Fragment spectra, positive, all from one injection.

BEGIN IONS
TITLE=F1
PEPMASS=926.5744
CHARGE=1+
649.5181 999 C43H69O4+
184.0130 324
665.5051 156 C43H70O3P+
650.0110 150
577.6191 122
651.5470 110
80.9800 97
550.9730 97
173.1621 89
381.0750 88 C24H13O5+
END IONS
Level 3: PI 40:7 | C49H81O13P | [M+NH4]+. Eluted at 1356 s.

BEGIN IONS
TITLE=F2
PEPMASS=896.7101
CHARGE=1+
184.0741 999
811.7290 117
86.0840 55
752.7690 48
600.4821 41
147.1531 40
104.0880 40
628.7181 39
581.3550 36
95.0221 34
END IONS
Lipid: PC 44:3 (C52H98NO8P, [M+H]+). Eluted at 2019 s.

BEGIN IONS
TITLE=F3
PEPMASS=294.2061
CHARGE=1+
221.1530 999 C14H21O2+ (C3H7NO lost)
161.1050 549
203.0460 407
56.9930 369
164.9310 274
123.0360 199
175.0591 123
123.9760 106
238.0760 89
251.9881 89
END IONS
Composition C17H28NO3+; not identified further. Estimated probability 0.96. Eluted at 2359 s.
Possible structures for C17H27NO3 [M+H]+ (probability): Nobilonine, CC(C)C1C2OC(=O)C1C1CCC(CN(C)C)C1(C)C2=O: 15% | none of these: 85%

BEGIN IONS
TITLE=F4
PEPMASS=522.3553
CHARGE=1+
184.0760 999 C12H10NO+
104.1261 663
504.2731 130
86.0990 57
358.9860 47
123.1581 42
94.9730 34
69.0790 33
300.1380 31
339.1461 30
END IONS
Composition C26H53NO7P+; not identified further. Estimated probability 0.90. Eluted at 2374 s.

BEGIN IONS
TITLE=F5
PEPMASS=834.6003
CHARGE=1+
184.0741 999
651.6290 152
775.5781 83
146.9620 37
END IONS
PC 40:6, C48H84NO8P, [M+H]+; phosphatidylcholine by its class-specific fragments. Eluted at 2156 s.

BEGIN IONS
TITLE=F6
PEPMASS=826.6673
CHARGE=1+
184.0721 999 C5H15NO4P+
645.5510 206
185.0741 191
86.1040 76
769.5391 74
186.0320 69
648.6691 43
146.9700 39
623.5801 32
END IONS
Level 3: PC O-40:3 | C48H92NO7P | [M+H]+. Eluted at 1810 s.

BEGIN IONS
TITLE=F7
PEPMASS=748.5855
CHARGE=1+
184.0741 999
185.0320 243 C7H7NO5+•
361.1920 149 C21H30O3P+
186.0621 133
387.2340 126
626.5881 88
146.9520 81
390.3030 68
604.5991 53 C40H78NO2+
292.2660 38
END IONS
Fragments are those of a phosphatidylcholine. Mass fits PC 33:0, C41H82NO8P, as [M+H]+. Eluted at 1641 s.

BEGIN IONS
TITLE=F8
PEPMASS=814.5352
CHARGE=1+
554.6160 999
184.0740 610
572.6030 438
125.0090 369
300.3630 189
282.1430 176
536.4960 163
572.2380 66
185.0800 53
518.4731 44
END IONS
Level 4: C47H77NO8P+. Eluted at 1287 s.

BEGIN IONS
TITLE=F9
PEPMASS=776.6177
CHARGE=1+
184.0741 999
185.0910 161
594.5970 62 C42H76N+
146.9431 54
86.0330 43
718.4891 36
END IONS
Level 3: PC 35:0 | C43H86NO8P | [M+H]+. Eluted at 1762 s.

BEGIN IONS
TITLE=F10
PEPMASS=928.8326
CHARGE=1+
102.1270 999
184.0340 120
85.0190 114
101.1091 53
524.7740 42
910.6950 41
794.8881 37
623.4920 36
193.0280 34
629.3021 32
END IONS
Composition C59H110NO6+; not identified further. Class: Glycerolipids. Estimated probability 0.90. Eluted at 2350 s.

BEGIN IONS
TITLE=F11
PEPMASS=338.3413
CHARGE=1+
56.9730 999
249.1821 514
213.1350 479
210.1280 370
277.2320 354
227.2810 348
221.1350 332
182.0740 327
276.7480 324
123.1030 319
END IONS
Unknown. Eluted at 2326 s.

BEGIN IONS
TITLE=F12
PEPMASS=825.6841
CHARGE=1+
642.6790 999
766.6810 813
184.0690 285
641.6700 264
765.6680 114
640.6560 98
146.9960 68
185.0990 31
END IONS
Unassigned. Eluted at 1909 s.

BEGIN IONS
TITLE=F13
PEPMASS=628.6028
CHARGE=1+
612.6071 999
264.2671 667 C18H34N+
265.2501 184
262.2770 141
392.4091 140
263.2210 84
266.2240 65
252.1750 64
390.3900 57
81.0630 52
END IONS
Lipid: Cer 18:1;O2/24:2 (C42H79NO3, [M+H-H2O]+). Eluted at 1877 s.

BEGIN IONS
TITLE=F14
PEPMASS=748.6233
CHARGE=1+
184.0721 999 C5H15NO4P+
625.5650 269 C39H78O3P+
185.0210 151 C4H10O6P+
146.9460 144
603.6050 69 C41H79O2+
85.9851 34
END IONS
Lipid: PC O-34:0 (C42H86NO7P, [M+H]+). Eluted at 1811 s.

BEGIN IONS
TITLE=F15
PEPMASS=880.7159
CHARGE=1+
184.0760 999 C12H10NO+
185.0140 163
86.0950 74
306.0720 47 C11H17NO7P+
804.6930 37
104.0550 33
END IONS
Likely formula C52H98NO7P ([M+H]+, ion C52H99NO7P+). Class: Glycerophospholipids. Estimated probability 1.00. Eluted at 2011 s.

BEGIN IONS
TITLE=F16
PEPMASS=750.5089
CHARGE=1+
184.0611 999
609.4860 685 C40H65O4+
567.5110 156 C39H67O2+
691.5310 144
184.9130 61
609.0831 42
94.9980 39
566.4650 37
81.0620 36
78.9100 33
END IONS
phosphatidylethanolamine; PE 37:6; C42H72NO8P; [M+H]+. Eluted at 1407 s.

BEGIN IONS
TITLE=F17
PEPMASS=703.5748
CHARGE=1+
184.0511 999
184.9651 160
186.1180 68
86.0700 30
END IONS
Composition C39H80N2O6P+; not identified further. Estimated probability 0.98. Eluted at 2063 s.

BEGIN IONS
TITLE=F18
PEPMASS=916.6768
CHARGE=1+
733.7160 999 C50H94NaO+
857.6440 248
146.8990 124
711.6741 84
86.0610 81
425.3880 51
END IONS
[M+Na]+ of PC 44:4, C52H96NO8P. Another ion of the same compound would help confirm this. Estimated probability 0.92. Eluted at 1955 s.

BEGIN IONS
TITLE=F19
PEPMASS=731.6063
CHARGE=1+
184.0750 999 C12H10NO+
121.0611 145 C3H9N2O3+
185.0430 136
193.1010 58 C15H13+
END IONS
Composition C41H84N2O6P+; not identified further. Class: Sphingolipids. Estimated probability 1.00. Eluted at 2110 s.

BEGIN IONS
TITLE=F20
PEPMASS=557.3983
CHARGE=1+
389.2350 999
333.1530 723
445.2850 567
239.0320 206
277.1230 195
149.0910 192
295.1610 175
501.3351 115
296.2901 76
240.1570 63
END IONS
Unassigned. Eluted at 1613 s.

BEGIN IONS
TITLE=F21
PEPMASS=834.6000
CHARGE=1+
184.0721 999 C5H15NO4P+
651.5681 151
775.6201 73
86.1091 62
125.0310 32
146.8970 32
END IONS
phosphatidylcholine; PC 40:6; C48H84NO8P; [M+H]+. Eluted at 2092 s.

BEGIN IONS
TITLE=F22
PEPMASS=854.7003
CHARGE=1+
184.0730 999 C5H15NO4P+
673.5650 234
185.0871 151
797.5551 112
186.1590 68
147.0800 40 C10H11O+
104.1371 31
END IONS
Level 3: PC O-42:3 | C50H96NO7P | [M+H]+. Eluted at 1938 s.

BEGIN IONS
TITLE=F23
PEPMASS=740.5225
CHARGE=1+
184.0860 999
599.5031 501 C39H67O4+
185.0790 292
164.0170 90
186.0130 78
577.5120 70
313.2661 61
697.4460 47
86.0141 46
85.0741 44
END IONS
PE 36:4, C41H74NO8P, [M+H]+; phosphatidylethanolamine by its class-specific fragments. Eluted at 1616 s.

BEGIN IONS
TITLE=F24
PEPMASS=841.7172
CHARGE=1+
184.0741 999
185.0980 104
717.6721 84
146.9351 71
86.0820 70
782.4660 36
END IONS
sphingomyelin; SM 44:2;O2; C49H97N2O6P; [M+H]+. Eluted at 1917 s.

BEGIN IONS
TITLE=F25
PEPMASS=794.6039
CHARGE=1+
184.0730 999 C5H15NO4P+
735.5830 176
86.0691 68
611.6401 53
589.5920 51 C40H77O2+
146.9530 40
END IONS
ether phosphatidylcholine; PC O-38:5; C46H84NO7P; [M+H]+. Eluted at 1692 s.

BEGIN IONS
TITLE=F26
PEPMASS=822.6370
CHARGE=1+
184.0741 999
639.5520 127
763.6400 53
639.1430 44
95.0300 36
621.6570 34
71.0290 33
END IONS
Level 3: PC O-40:5 | C48H88NO7P | [M+H]+. Eluted at 2252 s.

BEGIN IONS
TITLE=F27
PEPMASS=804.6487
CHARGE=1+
621.5010 999
184.0741 530
745.4891 364
146.9641 176
86.1111 145
599.5580 87 C37H75O5+
551.3640 62
185.0550 54
607.3931 52
495.3000 51
END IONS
Fragments are those of a phosphatidylcholine. Mass fits PC 37:0, C45H90NO8P, as [M+H]+. Eluted at 1888 s.

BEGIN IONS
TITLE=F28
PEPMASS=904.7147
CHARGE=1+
184.0380 999 C11H6NO2+
904.7070 305 precursor
627.4780 210
845.6590 164 C49H93NNaO6P+•
86.0631 93
341.3600 83
699.6860 80
605.6071 67
185.0301 58
125.0711 54
END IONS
[M+Na]+ of PC O-44:3, C52H100NO7P. Another ion of the same compound would help confirm this. Estimated probability 0.91. Eluted at 2027 s.

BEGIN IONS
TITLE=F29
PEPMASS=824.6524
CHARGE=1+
184.0721 999 C5H15NO4P+
766.6821 498
642.6661 487
641.7050 135
184.9991 129 C7H6O4P+
86.0520 104
620.6090 38
146.9950 37
765.7950 37
643.2781 35
END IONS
Lipid: PC O-40:4 (C48H90NO7P, [M+H]+). Eluted at 1920 s.

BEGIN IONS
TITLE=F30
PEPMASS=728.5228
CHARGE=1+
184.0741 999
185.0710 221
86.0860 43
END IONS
phosphatidylcholine; PC 32:3; C40H74NO8P; [M+H]+. Sum composition; the individual chains are not resolved. Eluted at 1324 s.

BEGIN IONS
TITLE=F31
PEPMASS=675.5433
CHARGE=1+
313.3230 999
184.0741 933
285.2250 484
364.2310 205
185.0920 124 C8H13N2O3+
392.2271 72
468.8850 60
109.0870 55
399.8160 54
524.4431 48
END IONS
Level 3: SM 32:1;O2 | C37H75N2O6P | [M+H]+. Eluted at 1681 s.

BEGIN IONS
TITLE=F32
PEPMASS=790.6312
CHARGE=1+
184.0361 999 C4H11NO5P+
185.0590 295 C12H9O2+
314.3581 143
186.0650 114
86.0910 51
END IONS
Composition C44H89NO8P+; not identified further. Class: Glycerophospholipids. Estimated probability 0.99. Eluted at 1888 s.

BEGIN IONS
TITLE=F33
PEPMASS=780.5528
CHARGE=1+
184.0721 999 C5H15NO4P+
597.5990 846
721.5690 484
146.9991 192
575.6141 131
596.5920 65
END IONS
PC 36:5, C44H78NO8P, [M+H]+; phosphatidylcholine by its class-specific fragments. Eluted at 1596 s.

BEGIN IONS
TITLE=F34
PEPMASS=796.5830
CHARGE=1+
184.0740 999
614.4720 230 C31H69NO8P+
184.9671 142
86.0871 127
738.5410 118 C42H77NO7P+ (C3H6O lost)
744.6291 40
227.0550 34
305.9881 33
574.4341 30
END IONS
The ion is best explained as C45H83NO8P+. Eluted at 1390 s.

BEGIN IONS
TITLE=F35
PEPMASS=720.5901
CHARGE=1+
184.0721 999 C5H15NO4P+
185.0480 306
186.0591 130
86.0601 33
147.0000 31
598.4340 31
END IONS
[M+H]+ of PC O-32:0, C40H82NO7P (rule-based lipid annotation). Eluted at 1667 s.

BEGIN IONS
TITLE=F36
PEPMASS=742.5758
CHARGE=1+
184.0741 999
603.5551 526
185.0101 123
602.5510 65 C39H72NO3+
601.5300 47 C36H74O4P+
186.0381 31
86.0461 31
END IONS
Level 3: PC O-34:3 | C42H80NO7P | [M+H]+. Eluted at 1524 s.

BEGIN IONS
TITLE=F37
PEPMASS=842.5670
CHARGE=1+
184.0760 999 C12H10NO+
659.5610 333
783.5530 192
146.9031 95
85.9911 74
361.1861 54
637.6550 48
502.7331 31
87.0120 30
END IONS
Composition C47H82NNaO8P+; not identified further. Class: Glycerophospholipids. Another ion of the same compound would help confirm this. Estimated probability 0.93. Eluted at 1417 s.

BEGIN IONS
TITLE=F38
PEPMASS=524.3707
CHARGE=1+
184.1111 999 C13H14N+
506.4571 156
END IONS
Composition C26H55NO7P+; not identified further. Estimated probability 0.95. Eluted at 1299 s.

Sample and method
Organism or sample type: Homo sapiens
Mass spectrometer: Orbitrap Eclipse
Material: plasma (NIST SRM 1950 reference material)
Method: MS/MS in quadrupole linear ion trap
Data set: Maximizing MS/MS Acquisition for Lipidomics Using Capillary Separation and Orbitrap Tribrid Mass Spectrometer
Tags: lipidomics, nanoLC, tribrid instrument
